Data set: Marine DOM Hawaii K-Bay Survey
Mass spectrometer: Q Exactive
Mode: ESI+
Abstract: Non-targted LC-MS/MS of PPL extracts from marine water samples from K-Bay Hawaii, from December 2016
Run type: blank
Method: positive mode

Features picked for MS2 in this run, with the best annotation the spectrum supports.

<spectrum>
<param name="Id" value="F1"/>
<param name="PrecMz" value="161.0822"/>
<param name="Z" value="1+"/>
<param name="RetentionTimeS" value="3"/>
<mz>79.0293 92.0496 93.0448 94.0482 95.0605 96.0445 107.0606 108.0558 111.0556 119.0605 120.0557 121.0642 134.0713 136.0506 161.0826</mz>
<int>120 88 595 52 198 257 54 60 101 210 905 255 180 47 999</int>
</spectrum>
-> Assigned ions: 120.0557 C6H6N3+, 93.0448 C5H5N2+. The ion is C8H9N4+.

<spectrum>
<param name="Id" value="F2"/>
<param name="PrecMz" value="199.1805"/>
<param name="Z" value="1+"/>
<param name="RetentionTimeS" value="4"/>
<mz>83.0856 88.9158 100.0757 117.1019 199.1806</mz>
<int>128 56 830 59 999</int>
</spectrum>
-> Ion C11H23N2O+, likely [M+H]+ of C11H22N2O; structure open.
Candidates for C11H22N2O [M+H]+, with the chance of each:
3-cyclohexyl-1,1-diethylurea, CCN(CC)C(=O)NC1CCCCC1: 0.12
O=CNCCCCNC1CCCCC1 (in silico): 0.11
N-[3-(cyclohexylamino)propyl]acetamide, CC(=O)NCCCNC1CCCCC1 (in silico): 0.04
not listed: 0.73

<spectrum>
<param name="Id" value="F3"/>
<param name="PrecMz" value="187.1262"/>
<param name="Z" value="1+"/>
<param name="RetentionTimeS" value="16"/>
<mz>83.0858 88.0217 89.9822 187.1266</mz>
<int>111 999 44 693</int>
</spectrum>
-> Ion C9H19N2S+, likely [M+H]+ of C9H18N2S; structure open.

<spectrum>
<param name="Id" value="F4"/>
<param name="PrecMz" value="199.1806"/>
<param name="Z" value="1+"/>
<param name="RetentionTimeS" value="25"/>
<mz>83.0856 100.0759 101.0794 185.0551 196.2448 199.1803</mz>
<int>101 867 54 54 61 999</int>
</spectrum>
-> Fragment formulas: 100.0759 C5H10NO+, 83.0856 C6H11+. Ion C11H23N2O+, likely [M+H]+ of C11H22N2O; structure open.

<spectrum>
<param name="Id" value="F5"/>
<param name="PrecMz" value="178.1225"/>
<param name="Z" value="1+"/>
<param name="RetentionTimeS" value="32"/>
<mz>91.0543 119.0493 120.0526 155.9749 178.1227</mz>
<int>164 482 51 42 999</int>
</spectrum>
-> The ion is C11H16NO+.

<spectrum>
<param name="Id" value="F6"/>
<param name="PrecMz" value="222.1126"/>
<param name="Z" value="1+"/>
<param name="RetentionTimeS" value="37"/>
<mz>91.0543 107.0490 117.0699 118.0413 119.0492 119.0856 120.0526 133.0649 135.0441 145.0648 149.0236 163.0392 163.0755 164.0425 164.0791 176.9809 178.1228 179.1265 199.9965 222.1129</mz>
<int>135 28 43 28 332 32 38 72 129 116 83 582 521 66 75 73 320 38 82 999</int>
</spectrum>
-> Peaks explained: 178.1228 C11H16NO+, 163.0755 C10H11O2+, 163.0392 C9H7O3+, 119.0492 C8H7O+. The ion is C12H16NO3+.

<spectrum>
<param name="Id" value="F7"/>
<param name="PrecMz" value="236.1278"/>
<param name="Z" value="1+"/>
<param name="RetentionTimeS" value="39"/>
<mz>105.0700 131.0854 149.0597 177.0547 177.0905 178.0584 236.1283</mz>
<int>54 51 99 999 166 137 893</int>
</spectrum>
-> The ion is C13H18NO3+.

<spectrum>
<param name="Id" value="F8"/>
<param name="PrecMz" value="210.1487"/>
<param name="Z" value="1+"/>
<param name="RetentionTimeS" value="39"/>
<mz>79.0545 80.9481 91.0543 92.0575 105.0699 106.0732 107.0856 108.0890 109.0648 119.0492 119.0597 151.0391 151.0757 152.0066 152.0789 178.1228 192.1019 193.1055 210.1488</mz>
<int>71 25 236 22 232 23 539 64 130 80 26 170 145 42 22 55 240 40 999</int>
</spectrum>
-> Fragments: 151.0757 C9H11O2+, 109.0648 C7H9O+, 107.0856 C8H11+, 105.0699 C8H9+, 91.0543 C7H7+, 79.0545 C6H7+. The ion is C12H20NO2+.

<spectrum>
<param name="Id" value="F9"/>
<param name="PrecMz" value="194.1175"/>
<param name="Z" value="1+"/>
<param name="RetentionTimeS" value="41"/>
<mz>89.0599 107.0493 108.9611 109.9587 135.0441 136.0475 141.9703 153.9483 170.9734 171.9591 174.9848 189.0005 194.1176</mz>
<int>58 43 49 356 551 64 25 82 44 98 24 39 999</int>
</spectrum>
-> Fragments: 135.0441 C8H7O2+, 107.0493 C7H7O+. The ion is C11H16NO2+.

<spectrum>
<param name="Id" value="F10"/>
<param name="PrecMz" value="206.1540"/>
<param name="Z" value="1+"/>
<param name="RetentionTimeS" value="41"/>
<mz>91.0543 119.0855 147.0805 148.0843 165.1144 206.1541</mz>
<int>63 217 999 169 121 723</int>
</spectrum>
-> Fragments: 147.0805 C10H11O+, 119.0855 C9H11+, 91.0543 C7H7+. The ion is C13H20NO+.
Candidates, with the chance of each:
CC(=O)c1ccc(CC[N+](C)(C)C)cc1 as [M]+ (in silico): 0.13
CCCNC1CCc2c(O)cccc2C1 as [M+H]+: 0.13
not listed: 0.74

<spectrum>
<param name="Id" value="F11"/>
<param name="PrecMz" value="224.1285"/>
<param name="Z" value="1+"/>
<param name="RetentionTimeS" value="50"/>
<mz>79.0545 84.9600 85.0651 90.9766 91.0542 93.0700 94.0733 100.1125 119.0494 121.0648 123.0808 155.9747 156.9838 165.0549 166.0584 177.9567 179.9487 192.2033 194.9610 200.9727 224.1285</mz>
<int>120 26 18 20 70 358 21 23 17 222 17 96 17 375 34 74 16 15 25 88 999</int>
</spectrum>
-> Fragments: 165.0549 C9H9O3+, 93.0700 C7H9+. The ion is C12H18NO3+.

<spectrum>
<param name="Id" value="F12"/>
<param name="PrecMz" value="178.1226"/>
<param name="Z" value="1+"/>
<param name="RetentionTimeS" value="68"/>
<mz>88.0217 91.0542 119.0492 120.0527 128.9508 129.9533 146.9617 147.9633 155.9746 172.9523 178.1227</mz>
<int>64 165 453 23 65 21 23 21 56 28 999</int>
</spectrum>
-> Assigned ions: 119.0492 C8H7O+, 91.0542 C7H7+. The ion is C11H16NO+.

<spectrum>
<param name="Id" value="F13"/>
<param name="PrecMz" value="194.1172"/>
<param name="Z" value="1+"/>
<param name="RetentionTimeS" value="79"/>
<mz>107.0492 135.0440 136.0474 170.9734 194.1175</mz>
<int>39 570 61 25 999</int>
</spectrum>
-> Main product ions: 135.0440 C8H7O2+, 107.0492 C7H7O+. The ion is C11H16NO2+.

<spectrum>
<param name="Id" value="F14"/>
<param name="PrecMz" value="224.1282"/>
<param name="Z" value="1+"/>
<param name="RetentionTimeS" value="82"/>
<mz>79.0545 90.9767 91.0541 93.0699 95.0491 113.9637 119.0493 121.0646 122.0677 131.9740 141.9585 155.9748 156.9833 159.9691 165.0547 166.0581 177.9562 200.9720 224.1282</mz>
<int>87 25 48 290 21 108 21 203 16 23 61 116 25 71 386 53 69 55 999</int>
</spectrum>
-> The ion is C12H18NO3+.

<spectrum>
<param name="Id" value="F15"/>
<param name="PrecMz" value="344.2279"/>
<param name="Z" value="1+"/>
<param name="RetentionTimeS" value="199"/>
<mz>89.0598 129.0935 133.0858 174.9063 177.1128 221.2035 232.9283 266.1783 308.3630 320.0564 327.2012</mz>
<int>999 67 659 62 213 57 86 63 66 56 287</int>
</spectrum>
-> Peaks explained: 133.0858 C6H13O3+, 89.0598 C4H9O2+. C14H30O8, seen as [M+NH4]+; assigned to heptaethylene glycol, OCCOCCOCCOCCOCCOCCOCCO. Class: Organooxygen compounds.
Candidates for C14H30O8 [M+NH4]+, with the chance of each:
heptaethylene glycol, OCCOCCOCCOCCOCCOCCOCCO: 0.93
not listed: 0.07

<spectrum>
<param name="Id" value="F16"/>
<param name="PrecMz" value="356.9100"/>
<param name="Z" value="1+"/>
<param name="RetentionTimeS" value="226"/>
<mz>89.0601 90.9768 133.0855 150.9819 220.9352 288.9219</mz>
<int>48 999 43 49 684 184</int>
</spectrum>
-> Unassigned.

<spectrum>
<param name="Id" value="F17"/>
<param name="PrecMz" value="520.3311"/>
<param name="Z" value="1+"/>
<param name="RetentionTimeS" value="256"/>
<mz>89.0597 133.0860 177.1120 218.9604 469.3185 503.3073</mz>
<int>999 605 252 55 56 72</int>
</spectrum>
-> Fragments: 177.1120 C8H17O4+, 133.0860 C6H13O3+, 89.0597 C4H9O2+. C22H46O12, seen as [M+NH4]+; assigned to undecaethylene glycol, OCCOCCOCCOCCOCCOCCOCCOCCOCCOCCOCCO. Class: Organooxygen compounds.
Candidates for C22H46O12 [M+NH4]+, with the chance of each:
undecaethylene glycol, OCCOCCOCCOCCOCCOCCOCCOCCOCCOCCOCCO: 0.95
not listed: 0.05

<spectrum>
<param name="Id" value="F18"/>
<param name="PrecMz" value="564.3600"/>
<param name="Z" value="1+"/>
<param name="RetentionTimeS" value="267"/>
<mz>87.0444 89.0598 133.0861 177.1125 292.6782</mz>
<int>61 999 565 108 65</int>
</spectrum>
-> Main product ions: 133.0861 C6H13O3+, 89.0598 C4H9O2+. C24H50O13, seen as [M+NH4]+; assigned to dodecaethylene glycol, OCCOCCOCCOCCOCCOCCOCCOCCOCCOCCOCCOCCO. Class: Organooxygen compounds.
Candidates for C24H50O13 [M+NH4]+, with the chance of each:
dodecaethylene glycol, OCCOCCOCCOCCOCCOCCOCCOCCOCCOCCOCCOCCO: 0.97
not listed: 0.03

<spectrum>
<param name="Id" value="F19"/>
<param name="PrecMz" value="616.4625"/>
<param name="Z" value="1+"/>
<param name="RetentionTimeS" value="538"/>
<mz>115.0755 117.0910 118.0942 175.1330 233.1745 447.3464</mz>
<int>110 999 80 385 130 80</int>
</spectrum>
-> [M+NH4]+ of C30H62O11: PPG (10), CC(O)COC(C)COC(C)COC(C)COC(C)COC(C)COC(C)COC(C)COC(C)COC(C)CO, or an isomer much like it.
Candidates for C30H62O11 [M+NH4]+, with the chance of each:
PPG (10), CC(O)COC(C)COC(C)COC(C)COC(C)COC(C)COC(C)COC(C)COC(C)COC(C)CO: 0.47
CC(O)COC(C)COC(C)COC(C)COC(C)COCC(C)OCC(C)OCC(C)OCC(C)OCC(C)O: 0.10
not listed: 0.43

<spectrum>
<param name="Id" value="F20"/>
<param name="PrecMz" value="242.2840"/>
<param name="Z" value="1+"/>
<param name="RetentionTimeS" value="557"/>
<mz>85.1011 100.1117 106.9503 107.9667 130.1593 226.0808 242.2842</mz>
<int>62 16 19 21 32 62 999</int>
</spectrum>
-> Main product ions: 130.1593 C8H20N+, 100.1117 C6H14N+, 85.1011 C6H13+. The ion is C16H36N+. Class: Organonitrogen compounds.

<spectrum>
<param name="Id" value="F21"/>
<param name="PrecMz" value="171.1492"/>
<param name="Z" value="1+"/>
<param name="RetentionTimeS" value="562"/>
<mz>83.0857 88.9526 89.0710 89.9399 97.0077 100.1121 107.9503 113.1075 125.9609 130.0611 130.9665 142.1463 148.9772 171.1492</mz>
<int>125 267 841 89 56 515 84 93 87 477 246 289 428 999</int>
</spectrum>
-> Peaks explained: 113.1075 C6H13N2+, 100.1121 C6H14N+, 89.0710 C3H9N2O+, 83.0857 C6H11+. Ion C9H19N2O+, likely [M+H]+ of C9H18N2O; structure open.
Candidates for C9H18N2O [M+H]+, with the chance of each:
2-amino-N-cyclohexylpropanamide, CC(N)C(=O)NC1CCCCC1: 0.20
1-Cyclohexyl-3-ethylurea, CCNC(=O)NC1CCCCC1: 0.08
not listed: 0.72

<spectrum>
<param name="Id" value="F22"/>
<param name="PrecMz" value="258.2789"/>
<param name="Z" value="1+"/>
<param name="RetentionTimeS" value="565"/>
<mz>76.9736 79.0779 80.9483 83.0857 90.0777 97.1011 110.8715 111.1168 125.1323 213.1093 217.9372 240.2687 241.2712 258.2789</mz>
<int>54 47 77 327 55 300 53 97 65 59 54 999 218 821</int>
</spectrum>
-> Fragment formulas: 240.2687 C16H34N+, 97.1011 C7H13+, 83.0857 C6H11+. Ion C16H36NO+, likely [M+H]+ of C16H35NO; structure open.
Candidates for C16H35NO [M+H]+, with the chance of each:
1-aminohexadecan-2-ol, CCCCCCCCCCCCCCC(O)CN: 0.30
not listed: 0.70

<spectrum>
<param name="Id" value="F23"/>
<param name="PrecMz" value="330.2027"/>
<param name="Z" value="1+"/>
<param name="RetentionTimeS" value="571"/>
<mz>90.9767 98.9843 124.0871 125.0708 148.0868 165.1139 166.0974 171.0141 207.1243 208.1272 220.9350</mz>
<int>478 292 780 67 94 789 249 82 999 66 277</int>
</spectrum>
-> Not annotated.

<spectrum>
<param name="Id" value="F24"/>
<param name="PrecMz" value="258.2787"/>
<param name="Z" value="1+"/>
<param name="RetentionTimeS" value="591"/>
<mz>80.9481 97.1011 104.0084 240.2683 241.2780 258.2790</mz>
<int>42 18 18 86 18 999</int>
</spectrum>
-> Main product ions: 240.2683 C16H34N+, 97.1011 C7H13+. Ion C16H36NO+, likely [M+H]+ of C16H35NO; structure open.
Candidates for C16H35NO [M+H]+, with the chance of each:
1-aminohexadecan-2-ol, CCCCCCCCCCCCCCC(O)CN: 0.47
not listed: 0.53

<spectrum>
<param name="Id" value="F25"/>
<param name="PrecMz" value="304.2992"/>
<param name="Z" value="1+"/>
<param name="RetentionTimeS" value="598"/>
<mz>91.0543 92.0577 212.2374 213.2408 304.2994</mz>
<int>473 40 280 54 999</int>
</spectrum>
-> Fragments: 212.2374 C14H30N+, 91.0543 C7H7+. [M]+ of C21H38N: Benzododecinium, CCCCCCCCCCCC[N+](C)(C)Cc1ccccc1, or an isomer much like it.
Candidates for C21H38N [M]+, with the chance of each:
Benzododecinium, CCCCCCCCCCCC[N+](C)(C)Cc1ccccc1: 0.97
not listed: 0.03
